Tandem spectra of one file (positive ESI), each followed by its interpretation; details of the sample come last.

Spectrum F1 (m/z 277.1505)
51.010 9
63.010 3
86.081 11
105.019 17
107.032 16
113.105 6
119.039 5
124.978 19
136.061 100
137.066 7
138.069 10
147.021 4
163.067 11
193.124 13
204.121 17
208.087 11
233.124 21 C11H18N2NaO2+
235.117 4
249.145 55
250.152 16
251.105 37
ID: The ion is C13H22N2NaO3+. Likely class: Carboxylic acids and derivatives. This ion alone may not settle the call. Estimated probability 0.92. Retention time: 1.1 min.

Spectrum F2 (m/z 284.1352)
70.066 2
100.076 2
115.084 5
125.069 2
127.127 2
130.064 100 C9H8N+
131.066 10
132.079 6
145.070 2
153.068 2
155.081 2
159.091 2
170.058 12 C11H8NO+
171.060 3
187.083 2
239.091 1
249.151 1
284.132 1
ID: [M+H]+ of C16H17N3O2: cyclo(L-Trp-L-Pro), O=C1NC(Cc2c[nH]c3ccccc23)C(=O)N2CCCC12, or an isomer much like it. Likely class: Carboxylic acids and derivatives. Estimated probability 0.97. Retention time: 1.3 min.
Structure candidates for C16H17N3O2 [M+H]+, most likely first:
cyclo(L-Trp-L-Pro), O=C1NC(Cc2c[nH]c3ccccc23)C(=O)N2CCCC12, p=97%
none of these, p=3%

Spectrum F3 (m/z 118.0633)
51.022 24 C4H3+
63.022 10 C5H3+
63.942 4
64.035 2
65.039 100 C5H5+
66.043 7
67.030 5
78.033 3
79.037 4
89.038 21 C7H5+
90.045 26
91.055 64 C7H7+
92.057 3
118.064 5 C8H8N+ (precursor)
ID: The ion is C8H8N+. Likely class: Indoles and derivatives. Estimated probability 1.00. Retention time: 1.5 min.

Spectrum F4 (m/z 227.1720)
69.066 1
86.097 54 C5H12N+
87.099 2
126.090 4 C7H12NO+
134.090 2
154.154 3
155.159 2
181.167 3
182.155 26 C11H20NO+
183.165 2
199.180 22 C11H23N2O+
200.175 2
201.135 2
212.102 1
227.175 100 C12H23N2O2+ (precursor)
ID: Likely formula C12H22N2O2 ([M+H]+, ion C12H23N2O2+). Likely class: Carboxylic acids and derivatives. Estimated probability 0.95. Retention time: 1.5 min.
Structure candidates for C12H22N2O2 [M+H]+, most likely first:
Cyclo(L-leucyl-leucyl), CC(C)CC1NC(=O)C(CC(C)C)NC1=O, p=51%
Cyclo-(Leu-Ile), CCC(C)C1N=C(O)C(CC(C)C)N=C1O, p=4%
none of these, p=45%

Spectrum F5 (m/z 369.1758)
50.045 1
84.082 4 C5H10N+
130.088 6
147.111 7
173.087 4
174.993 1
179.085 43 C14H11+
180.089 3
191.102 3 C7H15N2O4+
192.106 2
299.143 2
308.154 3
324.157 1
337.189 2
369.180 100 C21H25N2O4+ (precursor)
ID: Likely formula C21H24N2O4 ([M+H]+, ion C21H25N2O4+). Likely class: Fluorenes. Estimated probability 0.96. Retention time: 2.2 min.
Structure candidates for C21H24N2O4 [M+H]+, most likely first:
Fmoc-Lys-OH, NCCCCC(NC(=O)OCC1c2ccccc2-c2ccccc21)C(=O)O, p=36%
NC(CCCCNC(=O)OCC1c2ccccc2-c2ccccc21)C(=O)O, p=15%
none of these, p=49%

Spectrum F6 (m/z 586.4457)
57.072 1
58.076 1
71.083 1
83.081 1
85.102 2 C6H13+
89.059 9 C4H9O2+
117.091 2 C6H13O2+
133.085 3 C6H13O3+
177.112 4 C8H17O4+
221.135 1
243.229 3 C15H31O2+
266.165 1
287.267 2
309.186 1
353.213 1
415.262 1
569.424 10 C29H61O10+
570.419 5 C28H60NO10+
571.418 1
586.451 100 C29H64NO10+ (precursor)
ID: The ion is C29H64NO10+. Likely class: Organooxygen compounds. Estimated probability 0.95. Retention time: 2.4 min.

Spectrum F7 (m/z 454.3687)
71.084 19 C5H11+
73.065 6 C4H9O+
89.059 20 C4H9O2+
99.114 5
121.061 2
133.083 16
177.110 12 C8H17O4+
178.111 6
195.124 3
199.202 5
221.135 5
243.226 5
244.231 4
265.162 4
283.175 37 C12H27O7+
287.261 9
434.742 2
437.346 100 C23H49O7+
437.406 1
438.187 2
438.352 36
454.371 80 C23H52NO7+ (precursor)
ID: Likely formula C23H48O7 ([M+NH4]+, ion C23H52NO7+). Likely class: Organooxygen compounds. Estimated probability 0.97. Retention time: 2.5 min.
Structure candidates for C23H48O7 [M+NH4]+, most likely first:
CCCCCCCCCCCOCCOCCOCCOCCOCCOCCO, p=50%
none of these, p=50%

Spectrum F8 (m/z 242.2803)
57.070 23 C4H9+
71.085 11 C5H11+
85.100 2 C6H13+
99.114 2
176.081 1
242.283 100 C16H36N+ (precursor)
ID: The ion is C16H36N+. Likely class: Organonitrogen compounds. Estimated probability 0.92. Retention time: 2.6 min.

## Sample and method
Species: Antarctic bacteria
Acquired on: Agilent QTOF
Preparation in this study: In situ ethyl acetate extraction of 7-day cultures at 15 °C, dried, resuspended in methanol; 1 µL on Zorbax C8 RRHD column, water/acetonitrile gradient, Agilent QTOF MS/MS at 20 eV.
Run details: medium: YES; treatment: sodium nitroprusside (SNP)
Study: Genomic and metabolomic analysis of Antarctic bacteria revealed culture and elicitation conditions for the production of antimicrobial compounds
